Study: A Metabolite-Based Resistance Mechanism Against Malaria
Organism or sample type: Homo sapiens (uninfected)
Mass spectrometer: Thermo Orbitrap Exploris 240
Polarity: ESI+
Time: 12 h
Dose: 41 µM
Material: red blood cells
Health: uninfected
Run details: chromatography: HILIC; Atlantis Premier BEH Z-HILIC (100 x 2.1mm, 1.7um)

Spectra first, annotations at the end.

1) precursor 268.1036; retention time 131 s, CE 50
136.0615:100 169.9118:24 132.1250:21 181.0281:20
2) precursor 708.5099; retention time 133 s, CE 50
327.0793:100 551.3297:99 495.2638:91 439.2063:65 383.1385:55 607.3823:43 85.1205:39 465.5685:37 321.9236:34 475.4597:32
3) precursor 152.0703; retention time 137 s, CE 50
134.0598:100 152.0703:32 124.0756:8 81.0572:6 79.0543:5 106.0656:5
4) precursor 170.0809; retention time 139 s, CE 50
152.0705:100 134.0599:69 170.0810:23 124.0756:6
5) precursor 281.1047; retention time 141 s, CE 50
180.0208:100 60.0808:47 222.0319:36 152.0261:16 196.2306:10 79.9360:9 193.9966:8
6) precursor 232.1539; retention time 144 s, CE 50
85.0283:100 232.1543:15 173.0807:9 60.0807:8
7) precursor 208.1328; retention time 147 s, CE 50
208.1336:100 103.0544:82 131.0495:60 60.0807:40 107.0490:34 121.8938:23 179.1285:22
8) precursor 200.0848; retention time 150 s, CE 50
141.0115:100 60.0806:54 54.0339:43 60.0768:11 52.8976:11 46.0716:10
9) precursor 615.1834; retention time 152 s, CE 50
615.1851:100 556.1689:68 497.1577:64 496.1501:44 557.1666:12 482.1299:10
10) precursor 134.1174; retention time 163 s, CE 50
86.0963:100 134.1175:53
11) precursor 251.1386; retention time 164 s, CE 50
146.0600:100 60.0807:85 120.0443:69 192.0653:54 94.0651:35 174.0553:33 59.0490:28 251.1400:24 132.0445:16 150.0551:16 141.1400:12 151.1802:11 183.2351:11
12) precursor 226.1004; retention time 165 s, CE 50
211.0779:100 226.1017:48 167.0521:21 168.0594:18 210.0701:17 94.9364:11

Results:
1 (268.1036): The ion is C10H14N5O4+.
Annotated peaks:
m/z 136.0615 C5H6N5+
Candidates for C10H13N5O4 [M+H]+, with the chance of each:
2-(hydroxymethyl)-5-(2-imino-1H-purin-9-yl)oxolane-3,4-diol, N=c1nc2c(c[nH]1)ncn2C1OC(CO)C(O)C1O, p=0.15
Adenosine, Nc1ncnc2c1ncn2C1OC(CO)C(O)C1O, p=0.06
2-(6-aminopurin-9-yl)oxane-3,4,5-triol, Nc1ncnc2c1ncn2C1OCC(O)C(O)C1O, p=0.04
something else, p=0.75
2 (708.5099): Unassigned.
3 (152.0703): The ion is C8H10NO2+. (p = 1.00).
Annotated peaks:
m/z 79.0543 C6H7+ loss of C2H3NO2
m/z 106.0656 C7H8N+ loss of CH2O2
m/z 124.0756 C7H10NO+ loss of CO
m/z 134.0598 C8H8NO+ loss of H2O
m/z 152.0703 C8H10NO2+ precursor
4 (170.0809): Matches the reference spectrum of pyridoxine. Formula C8H11NO3, ion [M+H]+, structure OCc1cnc(C)c(O)c1CO.
Annotated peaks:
m/z 124.0756 C7H10NO+ loss of CH2O2
m/z 134.0599 C8H8NO+ loss of 2 H2O
m/z 152.0705 C8H10NO2+ loss of H2O
m/z 170.0810 C8H12NO3+ precursor
5 (281.1047): The ion is C14H18ClN2O2+. (p = 1.00).
Annotated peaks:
m/z 60.0808 C3H10N+
m/z 152.0261 C8H7ClN+
m/z 180.0208 C9H7ClNO+
m/z 222.0319 C11H9ClNO2+ loss of C3H9N
6 (232.1539): Lipid: CAR 4:0 (C11H21NO4, [M+H]+).
Annotated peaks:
m/z 60.0807 C3H10N+
m/z 85.0283 C4H5O2+
m/z 173.0807 C8H13O4+ loss of C3H9N
m/z 232.1543 C11H22NO4+ precursor
7 (208.1328): The ion is C12H18NO2+.
Annotated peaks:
m/z 60.0807 C3H10N+
m/z 103.0544 C8H7+
m/z 107.0490 C7H7O+
m/z 131.0495 C9H7O+ loss of C3H11NO
m/z 208.1336 C12H18NO2+ precursor
8 (200.0848): Ion formula probably C8H14N3OS+.
Annotated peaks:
m/z 54.0339 C3H4N+
m/z 60.0806 C3H10N+
m/z 141.0115 C5H5N2OS+ loss of C3H9N
9 (615.1834): Not annotated.
10 (134.1174): The ion is C6H16NO2+. Likely class: Organonitrogen compounds. (p = 1.00).
Annotated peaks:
m/z 86.0963 C5H12N+ loss of CH4O2
m/z 134.1175 C6H16NO2+ precursor
11 (251.1386): The ion is C13H19N2O3+.
Annotated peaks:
m/z 59.0490 C3H7O+
m/z 60.0807 C3H10N+
m/z 94.0651 C6H8N+
m/z 120.0443 C7H6NO+
m/z 132.0445 C8H6NO+
m/z 146.0600 C9H8NO+
m/z 150.0551 C8H8NO2+
m/z 174.0553 C10H8NO2+ loss of C3H11NO
m/z 192.0653 C10H10NO3+ loss of C3H9N
m/z 251.1400 C13H19N2O3+ precursor
12 (226.1004): C10H16N3OS+; most likely C10H15N3OS as [M+H]+. No structure assigned. (p = 0.96).
Annotated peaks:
m/z 167.0521 C9H11OS+ loss of CH5N3
m/z 168.0594 C7H10N3S+ loss of C3H6O
m/z 210.0701 C9H12N3OS+ loss of CH4
m/z 211.0779 C9H13N3OS+•
m/z 226.1017 C10H16N3OS+ precursor
